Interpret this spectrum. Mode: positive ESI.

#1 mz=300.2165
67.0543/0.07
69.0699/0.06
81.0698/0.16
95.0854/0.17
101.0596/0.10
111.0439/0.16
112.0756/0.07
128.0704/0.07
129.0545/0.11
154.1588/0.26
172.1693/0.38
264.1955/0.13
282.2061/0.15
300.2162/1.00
Ion formula C16H30NO4+; adduct and structure open. RT = 4.4 min.
Peak assignments: m/z 67.0543 C5H7+; m/z 69.0699 C5H9+; m/z 81.0698 C6H9+; m/z 95.0854 C7H11+; m/z 101.0596 C5H9O2+; m/z 111.0439 C6H7O2+; m/z 112.0756 C6H10NO+; m/z 128.0704 C6H10NO2+; m/z 129.0545 C6H9O3+; m/z 154.1588 C10H20N+; m/z 172.1693 C10H22NO+; m/z 264.1955 C16H26NO2+ (2 H2O lost); m/z 282.2061 C16H28NO3+ (H2O lost); m/z 300.2162 C16H30NO4+ (precursor)

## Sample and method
Source given for the study: built environment
Mass spectrometer: Q Exactive
Extract: 50% ethanol
Material: metal surface swab
Setting: research building
Method: C18 positive ESI Q Exactive Plus
Surface location: door_handle_lab
Dataset: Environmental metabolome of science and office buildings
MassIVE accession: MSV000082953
